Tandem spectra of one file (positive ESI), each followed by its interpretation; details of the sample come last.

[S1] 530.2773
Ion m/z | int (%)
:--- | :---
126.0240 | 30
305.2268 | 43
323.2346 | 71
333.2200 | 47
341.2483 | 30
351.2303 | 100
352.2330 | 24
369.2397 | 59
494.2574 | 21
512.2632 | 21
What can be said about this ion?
Composition C26H44NO8S+; not identified further. Likely class: Steroids and steroid derivatives. Confidence 0.96. Retention time: 203 s.
Peak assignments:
- 494.2574 C26H40NO6S+ (loss of 2 H2O)
- 351.2303 C24H31O2+
- 341.2483 C23H33O2+
- 333.2200 C24H29O+
- 305.2268 C23H29+
Candidates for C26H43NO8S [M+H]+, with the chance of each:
- CC(C=CC(=O)NCCS(=O)(=O)O)C1CCC2C3C(O)C(O)C4CC(O)CCC4(C)C3CC(O)C12C: 0.12
- CC(CCC(=O)NCCS(=O)(=O)O)C1CCC2C3C(OO)C=C4CC(O)CCC4(C)C3CC(O)C12C (in silico): 0.03
- other: 0.85

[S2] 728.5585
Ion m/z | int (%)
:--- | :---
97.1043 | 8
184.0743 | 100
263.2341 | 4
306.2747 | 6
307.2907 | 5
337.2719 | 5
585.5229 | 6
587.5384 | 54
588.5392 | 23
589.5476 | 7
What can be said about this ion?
Composition C41H79NO7P+; not identified further. Confidence 0.98. Retention time: 503 s.
Peak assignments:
- 587.5384 C39H71O3+
- 585.5229 C39H69O3+
- 337.2719 C21H37O3+
- 184.0743 C5H15NO4P+

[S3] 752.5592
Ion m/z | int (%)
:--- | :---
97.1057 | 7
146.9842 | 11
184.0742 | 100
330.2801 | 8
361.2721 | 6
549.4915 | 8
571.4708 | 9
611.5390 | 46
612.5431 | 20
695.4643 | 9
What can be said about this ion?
Composition C43H79NO7P+; not identified further. Confidence 0.97. Retention time: 479 s.
Peak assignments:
- 611.5390 C41H71O3+
- 571.4708 C37H63O4+
- 549.4915 C35H65O4+
- 361.2721 C23H37O3+
- 330.2801 C22H36NO+
- 184.0742 C5H15NO4P+
- 146.9842 C4H4O4P+

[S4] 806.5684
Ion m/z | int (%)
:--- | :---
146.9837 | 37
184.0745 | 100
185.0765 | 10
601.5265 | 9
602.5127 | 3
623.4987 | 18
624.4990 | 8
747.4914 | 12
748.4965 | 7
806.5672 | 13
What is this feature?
Likely formula C46H80NO8P ([M+H]+, ion C46H81NO8P+). Likely class: Glycerophospholipids. Confidence 0.93. Retention time: 508 s.
Peak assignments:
- 748.4965 C42H71NO8P+ (loss of C4H10)
- 184.0745 C5H15NO4P+
- 146.9837 C4H4O4P+

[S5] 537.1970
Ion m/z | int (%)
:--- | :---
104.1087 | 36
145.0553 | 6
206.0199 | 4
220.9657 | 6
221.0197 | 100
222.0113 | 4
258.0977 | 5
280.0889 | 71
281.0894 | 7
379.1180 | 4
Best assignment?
Composition C16H40N2NaO12P2+; not identified further. Confidence 0.97. Retention time: 36 s.
Candidates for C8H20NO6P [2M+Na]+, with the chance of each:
- Glycero-3-phosphocholine, C[N+](C)(C)CCOP(=O)([O-])OCC(O)CO: 0.30
- other: 0.70

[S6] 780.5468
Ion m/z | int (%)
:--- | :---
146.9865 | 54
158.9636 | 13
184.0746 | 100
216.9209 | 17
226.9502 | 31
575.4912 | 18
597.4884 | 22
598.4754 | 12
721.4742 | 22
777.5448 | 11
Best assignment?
Likely formula C44H78NO8P ([M+H]+, ion C44H79NO8P+). Likely class: Glycerophospholipids. Confidence 1.00. Retention time: 604 s.
Peak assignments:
- 184.0746 C5H15NO4P+

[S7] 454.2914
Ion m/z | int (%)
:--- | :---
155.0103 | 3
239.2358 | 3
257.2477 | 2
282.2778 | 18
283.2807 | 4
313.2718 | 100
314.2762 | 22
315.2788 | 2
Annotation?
lysophosphatidylethanolamine; LPE 16:0; C21H44NO7P; [M+H]+. Retention time: 351 s.
Peak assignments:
- 282.2778 C18H36NO+

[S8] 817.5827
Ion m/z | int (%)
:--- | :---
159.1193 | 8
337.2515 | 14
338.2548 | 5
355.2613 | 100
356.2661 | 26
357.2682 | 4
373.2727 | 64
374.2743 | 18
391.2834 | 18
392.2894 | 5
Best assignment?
Composition C48H81O10+; not identified further. Likely class: Steroids and steroid derivatives. Confidence 1.00. Retention time: 284 s.
Peak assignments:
- 391.2834 C24H39O4+
- 373.2727 C24H37O3+
- 355.2613 C24H35O2+
- 337.2515 C24H33O+
Candidates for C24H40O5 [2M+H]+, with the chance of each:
- cholic acid, CC(CCC(=O)O)C1CCC2C3C(O)CC4CC(O)CCC4(C)C3CC(O)C12C: 0.30
- other: 0.70

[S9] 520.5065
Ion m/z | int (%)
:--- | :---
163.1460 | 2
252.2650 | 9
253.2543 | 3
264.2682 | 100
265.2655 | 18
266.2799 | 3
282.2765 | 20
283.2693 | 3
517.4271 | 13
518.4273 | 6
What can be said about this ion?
Head-group and chain ions give ceramide: Cer 18:1;O2/16:0, C34H67NO3, [M+H-H2O]+. Retention time: 563 s.
Peak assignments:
- 264.2682 C18H34N+

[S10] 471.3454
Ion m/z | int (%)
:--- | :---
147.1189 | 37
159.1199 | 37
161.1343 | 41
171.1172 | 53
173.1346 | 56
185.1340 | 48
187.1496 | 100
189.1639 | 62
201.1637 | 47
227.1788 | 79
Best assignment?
Composition C30H47O4+; not identified further. Confidence 1.00. Retention time: 329 s.
Peak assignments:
- 227.1788 C17H23+
- 201.1637 C15H21+
- 189.1639 C14H21+
- 187.1496 C14H19+
- 185.1340 C14H17+
- 171.1172 C13H15+
- 161.1343 C12H17+

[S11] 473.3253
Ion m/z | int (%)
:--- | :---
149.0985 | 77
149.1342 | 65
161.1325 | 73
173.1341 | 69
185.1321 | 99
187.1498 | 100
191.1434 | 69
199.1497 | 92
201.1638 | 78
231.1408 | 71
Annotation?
Likely formula C29H44O5 ([M+H]+, ion C29H45O5+). Confidence 0.86. Retention time: 311 s.
Peak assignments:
- 201.1638 C15H21+
- 199.1497 C15H19+
- 191.1434 C13H19O+
- 187.1498 C14H19+
- 185.1321 C14H17+
- 173.1341 C13H17+
- 161.1325 C12H17+
- 149.1342 C11H17+

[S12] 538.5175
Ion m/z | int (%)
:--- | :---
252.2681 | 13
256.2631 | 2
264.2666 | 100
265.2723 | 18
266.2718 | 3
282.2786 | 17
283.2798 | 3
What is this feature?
Lipid: Cer 18:1;O2/16:0 (C34H67NO3, [M+H]+). Retention time: 562 s.
Peak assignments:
- 282.2786 C18H36NO+
- 252.2681 C17H34N+

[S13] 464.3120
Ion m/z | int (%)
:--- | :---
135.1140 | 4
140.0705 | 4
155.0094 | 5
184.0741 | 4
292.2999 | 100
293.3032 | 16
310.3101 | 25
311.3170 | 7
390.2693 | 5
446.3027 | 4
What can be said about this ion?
Likely formula C23H46NO6P ([M+H]+, ion C23H47NO6P+). Confidence 0.94. Retention time: 371 s.
Peak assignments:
- 446.3027 C23H45NO5P+ (loss of H2O)
- 310.3101 C20H40NO+
- 292.2999 C20H38N+
- 184.0741 C5H15NO4P+
Candidates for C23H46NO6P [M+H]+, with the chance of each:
- CCCCCC=CCC=CCCCCCCCCNCCOP(=O)(O)OCC(O)CO (in silico): 0.14
- other: 0.86

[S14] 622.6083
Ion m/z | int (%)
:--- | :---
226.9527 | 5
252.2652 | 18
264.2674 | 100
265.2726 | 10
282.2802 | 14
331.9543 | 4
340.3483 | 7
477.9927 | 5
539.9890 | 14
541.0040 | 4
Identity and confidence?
Cer 18:1;O2/22:0, C40H79NO3, [M+H]+; ceramide by its class-specific fragments. Retention time: 696 s.
Peak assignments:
- 282.2802 C18H36NO+
- 264.2674 C18H34N+

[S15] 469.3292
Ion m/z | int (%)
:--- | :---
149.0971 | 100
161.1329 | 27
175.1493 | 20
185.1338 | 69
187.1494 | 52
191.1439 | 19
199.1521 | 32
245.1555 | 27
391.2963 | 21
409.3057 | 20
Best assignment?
Composition C30H45O4+; not identified further. Confidence 0.94. Retention time: 423 s.
Peak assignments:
- 245.1555 C16H21O2+
- 191.1439 C13H19O+
- 187.1494 C14H19+
- 185.1338 C14H17+
- 175.1493 C13H19+
- 161.1329 C12H17+
- 149.0971 C10H13O+
Candidates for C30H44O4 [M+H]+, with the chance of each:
- COC(=O)C12CCC(C)(C)C(=O)C1=C1CCC3C4(C)CC(=O)CC(C)C4CCC3(C)C1(C)CC2: 0.10
- other: 0.90

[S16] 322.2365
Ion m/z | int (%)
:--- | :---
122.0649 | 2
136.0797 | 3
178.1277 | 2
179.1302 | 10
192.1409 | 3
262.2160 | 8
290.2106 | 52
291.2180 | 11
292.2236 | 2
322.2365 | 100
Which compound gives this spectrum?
Likely formula C19H31NO3 ([M+H]+, ion C19H32NO3+). Confidence 0.96. Retention time: 270 s.
Peak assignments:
- 322.2365 precursor
- 290.2106 C18H28NO2+ (loss of CH4O)
- 262.2160 C17H28NO+ (loss of C2H4O2)
Candidates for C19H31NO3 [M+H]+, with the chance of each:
- methyl 12-(5-hydroxy-6-methyl-2-pyridinyl)dodecanoate, COC(=O)CCCCCCCCCCCc1ccc(O)c(C)n1: 0.27
- other: 0.73

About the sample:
Source given for the study: animalia
Mass spectrometer: maXis
Preparation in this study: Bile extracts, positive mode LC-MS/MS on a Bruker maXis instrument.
Material: gallbladder
Method: positive mode LC-MS/MS, maXis
Study: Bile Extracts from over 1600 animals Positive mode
